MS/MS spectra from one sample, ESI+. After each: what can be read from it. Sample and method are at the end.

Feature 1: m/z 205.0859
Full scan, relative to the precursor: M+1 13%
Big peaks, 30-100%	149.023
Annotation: Composition C12H13O3+; not identified further. (p = 0.99). Elutes at 9.0 min. Energy setting: 30.
Peaks:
149.023 = C8H5O3+

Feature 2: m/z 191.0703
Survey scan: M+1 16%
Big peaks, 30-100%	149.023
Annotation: Composition C11H11O3+; not identified further. (p = 0.99). Elutes at 9.0 min. Energy setting: 30.
Peaks:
149.023 = C8H5O3+
Structure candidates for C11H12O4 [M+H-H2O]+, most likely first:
2-propoxycarbonylbenzoic acid, CCCOC(=O)c1ccccc1C(=O)O 0.40
none of these 0.60

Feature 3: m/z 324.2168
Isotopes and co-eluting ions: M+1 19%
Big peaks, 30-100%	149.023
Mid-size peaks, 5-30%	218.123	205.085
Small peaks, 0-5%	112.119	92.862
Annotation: Composition C18H30NO4+; not identified further. Class: Benzene and substituted derivatives. (p = 0.92). Elutes at 9.0 min. Energy setting: 30.
Peaks:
149.023 = C8H5O3+

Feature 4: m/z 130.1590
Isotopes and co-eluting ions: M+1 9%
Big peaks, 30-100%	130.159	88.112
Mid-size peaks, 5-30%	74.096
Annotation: Composition C8H20N+; not identified further. Class: Organonitrogen compounds. (p = 1.00). Elutes at 9.0 min. Energy setting: 30.
Peaks:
130.159 = C8H20N+ (precursor)
88.112 = C5H14N+
74.096 = C4H12N+

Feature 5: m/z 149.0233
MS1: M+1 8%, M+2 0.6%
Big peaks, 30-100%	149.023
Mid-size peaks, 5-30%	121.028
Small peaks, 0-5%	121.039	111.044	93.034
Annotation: Composition C8H5O3+; not identified further. (p = 1.00). Elutes at 9.0 min. Energy setting: 30.
Peaks:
149.023 = C8H5O3+ (precursor)
121.028 = C7H5O2+
93.034 = C6H5O+

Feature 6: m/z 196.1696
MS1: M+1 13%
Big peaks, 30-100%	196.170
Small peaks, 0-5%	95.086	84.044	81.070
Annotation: Composition C12H22NO+; not identified further. (p = 1.00). Elutes at 9.0 min. Energy setting: 30.
Peaks:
196.170 = C12H22NO+ (precursor)
95.086 = C7H11+
84.044 = C4H6NO+
81.070 = C6H9+

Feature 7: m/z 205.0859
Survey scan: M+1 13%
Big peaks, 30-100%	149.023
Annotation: Composition C12H13O3+; not identified further. May be an in-source fragment. (p = 0.99). Elutes at 9.0 min. Energy setting: 30.
Peaks:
149.023 = C8H5O3+

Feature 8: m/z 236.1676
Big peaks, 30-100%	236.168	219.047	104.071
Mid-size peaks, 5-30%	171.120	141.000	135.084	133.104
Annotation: Not annotated. Elutes at 9.1 min. Energy setting: 30.

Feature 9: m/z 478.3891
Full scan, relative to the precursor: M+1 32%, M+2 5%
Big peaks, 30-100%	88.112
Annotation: Composition C29H52NO4+; not identified further. (p = 0.92). Elutes at 9.1 min. Energy setting: 30.
Peaks:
88.112 = C5H14N+

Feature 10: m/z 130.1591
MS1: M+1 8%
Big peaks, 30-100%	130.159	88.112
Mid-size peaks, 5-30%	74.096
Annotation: Composition C8H20N+; not identified further. (p = 1.00). Elutes at 9.1 min. Energy setting: 30.
Peaks:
130.159 = C8H20N+ (precursor)
88.112 = C5H14N+
74.096 = C4H12N+

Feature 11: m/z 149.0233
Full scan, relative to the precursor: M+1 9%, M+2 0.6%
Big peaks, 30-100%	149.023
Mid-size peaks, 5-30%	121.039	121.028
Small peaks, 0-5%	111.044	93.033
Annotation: Composition C8H5O3+; not identified further. (p = 1.00). Elutes at 9.1 min. Energy setting: 30.
Peaks:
149.023 = C8H5O3+ (precursor)
121.028 = C7H5O2+
93.033 = C6H5O+

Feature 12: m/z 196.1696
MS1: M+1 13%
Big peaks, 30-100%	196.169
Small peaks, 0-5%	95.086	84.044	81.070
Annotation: Composition C12H22NO+; not identified further. (p = 1.00). Elutes at 9.1 min. Energy setting: 30.
Peaks:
196.169 = C12H22NO+ (precursor)
95.086 = C7H11+
84.044 = C4H6NO+
81.070 = C6H9+

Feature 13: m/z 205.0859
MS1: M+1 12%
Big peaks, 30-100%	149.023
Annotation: Composition C12H13O3+; not identified further. May be an in-source fragment. (p = 1.00). Elutes at 9.1 min. Energy setting: 30.
Peaks:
149.023 = C8H5O3+

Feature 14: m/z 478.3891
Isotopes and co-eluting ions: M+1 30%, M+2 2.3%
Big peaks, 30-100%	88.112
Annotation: Composition C29H52NO4+; not identified further. Class: Steroids and steroid derivatives. (p = 0.93). Elutes at 9.1 min. Energy setting: 30.
Peaks:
88.112 = C5H14N+

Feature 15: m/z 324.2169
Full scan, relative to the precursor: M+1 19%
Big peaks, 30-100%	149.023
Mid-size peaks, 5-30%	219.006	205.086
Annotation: Composition C18H30NO4+; not identified further. (p = 0.92). Elutes at 9.1 min. Energy setting: 30.
Peaks:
149.023 = C8H5O3+
Structure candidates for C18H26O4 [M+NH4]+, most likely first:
Dipentyl phthalate, CCCCCOC(=O)c1ccccc1C(=O)OCCCCC 0.10
none of these 0.90

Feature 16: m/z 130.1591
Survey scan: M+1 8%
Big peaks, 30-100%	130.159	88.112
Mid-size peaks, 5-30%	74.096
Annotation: Composition C8H20N+; not identified further. Class: Organonitrogen compounds. (p = 1.00). Elutes at 9.1 min. Energy setting: 30.
Peaks:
130.159 = C8H20N+ (precursor)
88.112 = C5H14N+
74.096 = C4H12N+

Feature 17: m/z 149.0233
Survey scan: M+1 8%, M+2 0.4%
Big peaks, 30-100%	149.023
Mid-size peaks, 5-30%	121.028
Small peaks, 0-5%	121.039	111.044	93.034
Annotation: Composition C8H5O3+; not identified further. (p = 1.00). Elutes at 9.1 min. Energy setting: 30.
Peaks:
149.023 = C8H5O3+ (precursor)
121.028 = C7H5O2+
93.034 = C6H5O+

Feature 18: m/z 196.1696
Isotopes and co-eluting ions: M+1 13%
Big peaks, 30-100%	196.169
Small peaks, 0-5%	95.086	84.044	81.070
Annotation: Composition C12H22NO+; not identified further. (p = 1.00). Elutes at 9.1 min. Energy setting: 30.
Peaks:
196.169 = C12H22NO+ (precursor)
95.086 = C7H11+
84.044 = C4H6NO+
81.070 = C6H9+

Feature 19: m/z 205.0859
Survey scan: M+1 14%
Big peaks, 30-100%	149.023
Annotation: Composition C12H13O3+; not identified further. May be an in-source fragment. (p = 1.00). Elutes at 9.1 min. Energy setting: 30.
Peaks:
149.023 = C8H5O3+

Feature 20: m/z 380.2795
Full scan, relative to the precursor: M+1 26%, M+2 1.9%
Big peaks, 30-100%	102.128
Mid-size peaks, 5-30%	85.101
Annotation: Composition C22H38NO4+; not identified further. (p = 0.91). Elutes at 9.1 min. Energy setting: 30.
Peaks:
102.128 = C6H16N+
85.101 = C6H13+

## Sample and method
Species: Homo sapiens
Instrument: Thermo Q Exactive HF hybrid Orbitrap
Sample metadata: time: 12 days; method: reversed phase C18, positive mode; material: iPSC-derived cardiomyocytes; mass range: lowmz; genotype: HADHA mutant; treatment: fatty acid supplementation
Project: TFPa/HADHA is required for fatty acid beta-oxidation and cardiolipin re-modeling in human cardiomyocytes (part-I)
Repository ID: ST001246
